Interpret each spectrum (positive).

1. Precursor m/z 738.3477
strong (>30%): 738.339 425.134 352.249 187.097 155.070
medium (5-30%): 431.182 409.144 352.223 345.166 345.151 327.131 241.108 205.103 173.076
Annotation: No annotation. Eluted at 5.5 min.

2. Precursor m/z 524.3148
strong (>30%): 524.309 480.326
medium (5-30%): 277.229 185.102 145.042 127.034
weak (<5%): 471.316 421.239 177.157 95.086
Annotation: No confident match or formula. Eluted at 5.3 min.

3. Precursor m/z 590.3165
strong (>30%): 590.321 [C28H48NO12+ (precursor)] 573.292 [C28H45O12+ loss of NH3] 373.190 [C18H29O8+]
medium (5-30%): 231.135 227.132 201.111 [C10H17O4+] 183.105 173.083 [C8H13O4+] 155.070 [C8H11O3+] 129.056 [C6H9O3+] 111.044 [C6H7O2+]
weak (<5%): 221.090 101.061
Annotation: C28H48NO12+; most likely C28H44O12 as [M+NH4]+. No structure assigned. Eluted at 5.6 min.
Structure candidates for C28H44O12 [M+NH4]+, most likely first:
  O=C1CCCCC(=O)OCCCCOC(=O)CCC(=O)OCCCCOC(=O)CCCCC(=O)OCCCCO1 (in silico), p=0.11
  other, p=0.89

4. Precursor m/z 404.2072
strong (>30%): 121.064 [C8H9O+] 105.070 [C8H9+]
medium (5-30%): 387.170 147.064 [C6H11O4+] 129.056 [C6H9O3+] 93.070 [C7H9+] 83.050 [C5H7O+] 77.040 [C6H5+] 69.034 [C4H5O+]
weak (<5%): 111.044 [C6H7O2+] 103.056 99.043 [C5H7O2+] 91.054 [C7H7+] 85.030
Annotation: C22H30NO6+; most likely C22H26O6 as [M+NH4]+. No structure assigned. Eluted at 5.2 min.
Structure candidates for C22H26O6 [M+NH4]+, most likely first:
  Cc1ccc(C2OC3COC(c4ccc(C)cc4)OC3C(C(O)CO)O2)cc1, p=0.47
  Cc1ccc(C2OCC(C(O)C(O)C3COC(c4ccc(C)cc4)O3)O2)cc1, p=0.09
  Cc1ccccc1C1OC2COC(c3ccccc3C)OC2C(C(O)CO)O1, p=0.04
  Cc1ccc(C2OCC(C3OC(c4ccc(C)cc4)OC3C(O)CO)O2)cc1, p=0.03
  other, p=0.37

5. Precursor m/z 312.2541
strong (>30%): 295.227 [C18H31O3+ loss of NH3] 277.216 [C18H29O2+ loss of H2O + NH3]
medium (5-30%): 294.246 207.175 135.117 [C10H15+ loss of C8H19NO3] 123.081 [C8H11O+ loss of C10H23NO2] 121.102 [C9H13+ loss of C9H21NO3] 107.086 [C8H11+] 95.087 [C7H11+] 93.072 [C7H9+] 91.056 81.071 [C6H9+] 79.055 [C6H7+] 67.056 [C5H7+]
Annotation: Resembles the [M+NH4]+ spectrum of 5-(1,2,4a,5-tetramethyl-7-oxo-3,4,8,8a-tetrahydro-2H-naphthalen-1-yl)-3-methylpentanoic acid (CC1=CC(=O)CC2C1(C)CCC(C)C2(C)CCC(C)CC(=O)O, m/z 338.2690); the precursor differs by -C2H2. Likely C18H30O3, observed as [M+NH4]+. Treat the relationship as a lead only. Eluted at 5.4 min.

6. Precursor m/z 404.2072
strong (>30%): 121.066 [C8H9O+] 105.070 [C8H9+]
medium (5-30%): 267.125 147.062 129.054 [C6H9O3+] 111.046 93.071 [C7H9+] 85.034 69.036
weak (<5%): 387.202 249.107 119.046 103.054 [C8H7+] 91.051
Annotation: The ion is C22H30NO6+. Eluted at 5.2 min.

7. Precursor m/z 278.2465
strong (>30%): 121.100 [C9H13+ loss of C9H19NO] 95.085 [C7H11+ loss of C11H21NO] 93.070 [C7H9+ loss of C11H23NO] 91.055 [C7H7+ loss of C11H25NO] 81.070 [C6H9+ loss of C12H23NO] 79.054 [C6H7+ loss of C12H25NO] 67.056 [C5H7+]
medium (5-30%): 149.030 131.086 [C10H11+ loss of C8H21NO] 105.070 [C8H9+ loss of C10H23NO] 99.044 77.041 69.069 [C5H9+] 55.055 [C4H7+]
Annotation: The ion is C18H32NO+. Eluted at 5.5 min.

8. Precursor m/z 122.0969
strong (>30%): 122.098 [C8H12N+ (precursor)] 77.039 [C6H5+ loss of C2H7N]
medium (5-30%): 120.080 107.071 106.065 [C7H8N+ loss of CH4] 79.055 [C6H7+ loss of C2H5N] 65.041 44.060 42.045
weak (<5%): 92.051 [C6H6N+ loss of C2H6] 67.044 66.049 53.041 41.043
Annotation: C8H12N+; most likely C8H11N as [M+H]+. No structure assigned. Class: Pyridines and derivatives. Eluted at 5.7 min.
Structure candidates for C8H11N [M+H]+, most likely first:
  2,4,6-Trimethylpyridine, Cc1cc(C)nc(C)c1, p=0.28
  2,3,6-trimethylpyridine, Cc1ccc(C)c(C)n1, p=0.06
  2,3,5-Trimethylpyridine, Cc1cnc(C)c(C)c1, p=0.04
  other, p=0.62

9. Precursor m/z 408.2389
strong (>30%): 181.086 [C10H13O3+] 133.066 [C9H9O+] 111.081 [C7H11O+] 93.070 [C7H9+] 80.049
medium (5-30%): 229.121 [C15H17O2+ loss of C7H17NO4] 219.108 147.081 [C10H11O+] 145.102 [C11H13+] 121.067 107.048 [C7H7O+] 91.055 [C7H7+] 83.090 77.038 [C6H5+]
Annotation: The ion is C22H34NO6+. Eluted at 5.6 min.

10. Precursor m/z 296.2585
strong (>30%): 261.222 [C18H29O+ loss of H2O + NH3] 233.231 135.117 [C10H15+ loss of C8H19NO2] 121.102 [C9H13+ loss of C9H21NO2] 109.104 107.085 [C8H11+ loss of C10H23NO2] 95.086 [C7H11+] 93.071 [C7H9+] 91.056 [C7H7+] 83.087 [C6H11+] 81.071 [C6H9+] 79.054 [C6H7+] 67.056 [C5H7+] 57.072
Annotation: The ion is C18H34NO2+. Eluted at 5.6 min.

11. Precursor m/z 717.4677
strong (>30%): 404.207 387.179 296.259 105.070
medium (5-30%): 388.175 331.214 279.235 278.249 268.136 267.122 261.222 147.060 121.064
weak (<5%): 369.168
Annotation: No annotation. Eluted at 5.5 min.

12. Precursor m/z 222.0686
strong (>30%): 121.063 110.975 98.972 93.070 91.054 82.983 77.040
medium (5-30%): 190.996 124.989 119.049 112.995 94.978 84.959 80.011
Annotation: Not annotated. Eluted at 5.5 min.

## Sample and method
Source given for the study: unidentified soil organisms
MS platform: TripleTOF 5600
Method: positive mode, TripleTOF 5600
Material: soil
Data set: Nitrogen deposition soil samples
